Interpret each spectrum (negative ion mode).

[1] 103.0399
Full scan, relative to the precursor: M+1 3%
57.034 37 C3H5O- (loss of CH2O2)
59.014 100 C2H3O2- (loss of C2H4O)
93.058 14
103.040 22 precursor
Which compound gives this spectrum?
Composition C4H7O3-; not identified further. Estimated probability 0.92. RT = 824 s Collision energy 35.

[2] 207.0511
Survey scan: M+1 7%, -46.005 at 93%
59.014 38 C2H3O2- (loss of C5H8O5)
65.950 8
71.014 14 C3H3O2- (loss of C4H8O5)
73.029 100 C3H5O2- (loss of C4H6O5)
73.946 43
75.003 17
85.029 11 C4H5O2- (loss of C3H6O5)
87.009 10 C3H3O3- (loss of C4H8O4)
87.925 16
101.024 32 C4H5O3- (loss of C3H6O4)
101.941 86
117.936 31
118.993 15
135.030 10 C4H7O5- (loss of C3H4O2)
139.031 9
145.931 31
161.045 62 C6H9O5- (loss of CH2O2)
162.983 27
Identity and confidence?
Composition C7H11O7-; not identified further. Estimated probability 1.00. RT = 825 s Collision energy 35.

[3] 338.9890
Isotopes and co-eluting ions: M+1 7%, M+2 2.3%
78.959 45 O3P-
96.969 100 H2O4P-
138.980 3
150.980 2
158.925 5
176.936 5
223.002 2
241.012 8 C6H10O8P- (loss of H3PO4)
338.988 7 precursor
What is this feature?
Ion C6H13O12P2-, likely [M-H]- of C6H14O12P2; structure open. Class: Organooxygen compounds. Estimated probability 0.99. RT = 828 s Collision energy 35.
Ranked candidates for C6H14O12P2 [M-H]-: 30% Fosfructose, O=P(O)(O)OCC1OC(O)(COP(=O)(O)O)C(O)C1O; 14% 1,6-di-O-phosphono-fructose, O=C(COP(=O)(O)O)C(O)C(O)C(O)COP(=O)(O)O; 13% Fructose 2,6-bisphosphate, O=P(O)(O)OCC1OC(CO)(OP(=O)(O)O)C(O)C1O; 43% other

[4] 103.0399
57.034 22 C3H5O- (loss of CH2O2)
59.014 100 C2H3O2- (loss of C2H4O)
61.047 14
103.040 37 precursor
Best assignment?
Composition C4H7O3-; not identified further. Estimated probability 0.99. RT = 829 s Collision energy 35.

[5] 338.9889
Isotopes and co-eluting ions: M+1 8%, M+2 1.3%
78.959 41 O3P-
96.969 100 H2O4P-
138.980 3
158.925 4
176.935 4
241.012 8 C6H10O8P- (loss of H3PO4)
338.989 6 precursor
Which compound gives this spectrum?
Ion C6H13O12P2-, likely [M-H]- of C6H14O12P2; structure open. Class: Organooxygen compounds. Estimated probability 0.99. RT = 833 s Collision energy 35.
Ranked candidates for C6H14O12P2 [M-H]-: 30% Fosfructose, O=P(O)(O)OCC1OC(O)(COP(=O)(O)O)C(O)C1O; 14% 1,6-di-O-phosphono-fructose, O=C(COP(=O)(O)O)C(O)C(O)C(O)COP(=O)(O)O; 13% Fructose 2,6-bisphosphate, O=P(O)(O)OCC1OC(CO)(OP(=O)(O)O)C(O)C1O; 43% other

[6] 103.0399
51.984 14
57.034 46 C3H5O- (loss of CH2O2)
59.013 100 C2H3O2- (loss of C2H4O)
69.030 15
75.008 17 C2H3O3- (loss of C2H4)
75.018 16
103.040 33 precursor
Identity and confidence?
Composition C4H7O3-; not identified further. Estimated probability 0.99. RT = 834 s Collision energy 35.

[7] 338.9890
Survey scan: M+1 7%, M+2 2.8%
78.959 42 O3P-
96.969 100 H2O4P-
138.980 3
150.980 2
158.925 4
176.936 4
241.012 9 C6H10O8P- (loss of H3PO4)
338.988 8 precursor
Identity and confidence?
Ion C6H13O12P2-, likely [M-H]- of C6H14O12P2; structure open. Class: Organooxygen compounds. Estimated probability 0.99. RT = 839 s Collision energy 35.
Ranked candidates for C6H14O12P2 [M-H]-: 30% Fosfructose, O=P(O)(O)OCC1OC(O)(COP(=O)(O)O)C(O)C1O; 14% 1,6-di-O-phosphono-fructose, O=C(COP(=O)(O)O)C(O)C(O)C(O)COP(=O)(O)O; 13% Fructose 2,6-bisphosphate, O=P(O)(O)OCC1OC(CO)(OP(=O)(O)O)C(O)C1O; 43% other

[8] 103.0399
57.034 20 C3H5O- (loss of CH2O2)
59.014 100 C2H3O2- (loss of C2H4O)
59.989 21
103.040 44 precursor
Which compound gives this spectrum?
Composition C4H7O3-; not identified further. Estimated probability 0.96. RT = 840 s Collision energy 35.

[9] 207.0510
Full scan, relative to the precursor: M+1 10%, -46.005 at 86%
51.010 6
59.014 46 C2H3O2- (loss of C5H8O5)
71.014 15 C3H3O2- (loss of C4H8O5)
73.029 100 C3H5O2- (loss of C4H6O5)
73.946 31
75.003 15
75.009 8 C2H3O3- (loss of C5H8O4)
88.004 7
98.852 8
101.024 34 C4H5O3- (loss of C3H6O4)
101.941 77
111.011 7
117.936 37
118.993 18
135.029 8 C4H7O5- (loss of C3H4O2)
145.931 26
161.045 63 C6H9O5- (loss of CH2O2)
162.983 25
Identity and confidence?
Composition C7H11O7-; not identified further. Estimated probability 0.99. RT = 841 s Collision energy 35.

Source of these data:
Organism or sample type: Homo sapiens
Acquired on: Thermo Fusion Tribrid Orbitrap
Study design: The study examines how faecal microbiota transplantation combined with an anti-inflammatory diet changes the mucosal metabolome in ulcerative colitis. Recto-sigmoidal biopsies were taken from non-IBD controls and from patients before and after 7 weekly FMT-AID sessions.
Sample metadata: clinical group: ulcerative colitis; material: colon biopsy; treatment: before FMT-AID; chromatography: Reversed phase; ACQUITY UPLC CSH C18 (100 x 1 mm, 1.7 um); sample source: Biopsy
Data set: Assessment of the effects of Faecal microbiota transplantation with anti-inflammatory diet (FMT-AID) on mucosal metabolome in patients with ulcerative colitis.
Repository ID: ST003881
